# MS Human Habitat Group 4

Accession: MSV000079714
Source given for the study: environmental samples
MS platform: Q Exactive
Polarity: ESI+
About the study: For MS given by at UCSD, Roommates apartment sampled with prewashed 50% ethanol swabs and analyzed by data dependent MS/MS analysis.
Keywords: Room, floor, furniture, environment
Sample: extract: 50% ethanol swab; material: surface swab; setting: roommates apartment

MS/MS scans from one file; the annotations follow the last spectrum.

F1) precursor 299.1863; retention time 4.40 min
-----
79.055	57 [C6H7+]
81.070	211 [C6H9+]
83.086	304 [C6H11+]
85.065	51 [C5H9O+]
87.045	999 [C4H7O2+]
88.048	48
93.070	181 [C7H9+]
95.086	205 [C7H11+]
97.065	140 [C6H9O+]
97.102	106 [C7H13+]
99.081	49 [C6H11O+]
100.076	53
101.060	98 [C5H9O2+ loss of C11H18O3]
107.049	168 [C7H7O+ loss of C9H20O4]
107.086	183 [C8H11+ loss of C8H16O5]
109.101	237 [C8H13+ loss of C8H14O5]
111.044	106 [C6H7O2+ loss of C10H20O3]
111.081	128 [C7H11O+ loss of C9H16O4]
115.039	763 [C5H7O3+ loss of C11H20O2]
116.042	55
121.101	135 [C9H13+ loss of C7H14O5]
123.117	58 [C9H15+ loss of C7H12O5]
125.096	90 [C8H13O+ loss of C8H14O4]
129.055	61 [C6H9O3+ loss of C10H18O2]
133.050	102 [C5H9O4+ loss of C11H18O]
135.117	85 [C10H15+ loss of C6H12O5]
149.132	473 [C11H17+ loss of C5H10O5]
150.136	65
167.143	326 [C11H19O+ loss of C5H8O4]
217.038	67
231.054	98
240.195	61
254.211	122
254.247	76
282.206	65
299.185	65 [C16H27O5+ (precursor)]
-----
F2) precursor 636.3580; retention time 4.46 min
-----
80.056	100
81.070	85 [C6H9+]
83.087	102
87.045	364 [C4H7O2+]
89.060	999 [C4H9O2+]
95.086	106 [C7H11+]
97.102	220 [C7H13+]
102.068	108
107.087	112
123.082	170
124.083	94
125.096	339 [C8H13O+]
131.072	73
133.086	677
135.080	335 [C9H11O+]
151.075	188 [C9H11O2+]
171.101	86 [C9H15O3+]
175.099	78
177.112	224 [C8H17O4+]
189.112	304 [C9H17O4+]
205.100	114
213.112	79 [C11H17O4+]
221.138	71 [C10H21O5+]
225.112	84 [C12H17O4+]
227.127	649 [C12H19O4+]
228.131	104
245.138	228 [C12H21O5+]
299.127	475 [C18H19O4+]
397.221	77
413.216	188 [C21H33O8+]
415.232	164 [C21H35O8+]
416.236	76
431.228	113 [C21H35O9+]
447.345	80 [C28H47O4+ loss of C2H7NO9]
583.309	103
601.320	75 [C30H49O12+ loss of H2O + NH3]
-----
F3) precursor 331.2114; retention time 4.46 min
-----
81.070	61 [C6H9+]
83.086	318 [C6H11+]
93.070	43 [C7H9+]
97.102	415 [C7H13+]
107.086	109 [C8H11+]
111.081	164 [C7H11O+]
121.101	45 [C9H13+]
125.096	670 [C8H13O+]
126.099	66
129.091	61 [C7H13O2+]
135.080	57 [C9H11O+ loss of C8H20O5]
139.075	72 [C8H11O2+ loss of C9H20O4]
139.112	84 [C9H15O+ loss of C8H16O5]
143.107	120 [C8H15O2+ loss of C9H16O4]
153.091	67 [C9H13O2+ loss of C8H18O4]
157.086	105 [C8H13O3+ loss of C9H18O3]
171.101	174 [C9H15O3+ loss of C8H16O3]
175.096	455 [C8H15O4+ loss of C9H16O2]
176.100	47
189.112	999 [C9H17O4+ loss of C8H14O2]
190.115	117
313.201	63 [C17H29O5+ loss of H2O]
-----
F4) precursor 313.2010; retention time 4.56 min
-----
79.055	47 [C6H7+]
81.070	129 [C6H9+]
83.050	219 [C5H7O+]
83.086	179 [C6H11+]
93.070	143 [C7H9+]
95.086	131 [C7H11+]
97.065	87 [C6H9O+]
97.102	60 [C7H13+]
101.060	919 [C5H9O2+]
102.063	56
107.086	130 [C8H11+]
109.101	94 [C8H13+]
111.044	999 [C6H7O2+]
111.081	79 [C7H11O+]
112.048	77
121.101	106 [C9H13+ loss of C8H16O5]
125.060	49 [C7H9O2+ loss of C10H20O3]
125.096	61 [C8H13O+ loss of C9H16O4]
129.055	589 [C6H9O3+ loss of C11H20O2]
130.058	44
135.081	40 [C9H11O+ loss of C8H18O4]
135.117	40 [C10H15+ loss of C7H14O5]
143.070	72 [C7H11O3+ loss of C10H18O2]
147.065	254 [C6H11O4+ loss of C11H18O]
149.060	52 [C9H9O2+ loss of C8H20O3]
149.132	426 [C11H17+ loss of C6H12O5]
150.136	61
167.143	291 [C11H19O+ loss of C6H10O4]
168.146	42
185.153	90 [C11H21O2+ loss of C6H8O3]
295.190	61 [C17H27O4+ loss of H2O]
-----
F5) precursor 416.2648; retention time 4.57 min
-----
81.070	98 [C6H9+]
83.086	79 [C6H11+]
89.060	55 [C4H9O2+]
90.092	45 [C4H12NO+]
93.070	54 [C7H9+]
95.086	94 [C7H11+]
97.102	173 [C7H13+]
100.076	999 [C5H10NO+]
101.060	117 [C5H9O2+]
101.080	50
107.086	89 [C8H11+]
109.101	134 [C8H13+]
111.044	172 [C6H7O2+]
111.081	46 [C7H11O+]
114.091	99 [C6H12NO+]
118.086	233 [C5H12NO2+]
125.096	186 [C8H13O+]
129.055	108 [C6H9O3+]
135.117	68 [C10H15+]
137.096	56 [C9H13O+]
145.088	95
147.067	56
153.127	75 [C10H17O+]
154.124	94
171.140	47
173.120	51
189.112	113 [C9H17O4+]
226.180	208 [C13H24NO2+ loss of C8H14O5]
227.131	84
229.143	84 [C12H21O4+ loss of C9H17NO3]
240.232	50 [C15H30NO+ loss of C6H8O6]
254.175	93 [C14H24NO3+ loss of C7H14O4]
383.244	50
398.259	85
398.304	63
399.253	51
-----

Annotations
F1 (299.1863): Tentative composition C16H27O5+. Confidence 0.76.
F2 (636.3580): C30H54NO13+; most likely C30H50O13 as [M+NH4]+. No structure assigned.
F3 (331.2114): C17H31O6+; most likely C17H30O6 as [M+H]+. No structure assigned. Confidence 0.95.
F4 (313.2010): Composition C17H29O5+; not identified further.
F5 (416.2648): Composition C21H38NO7+; not identified further.
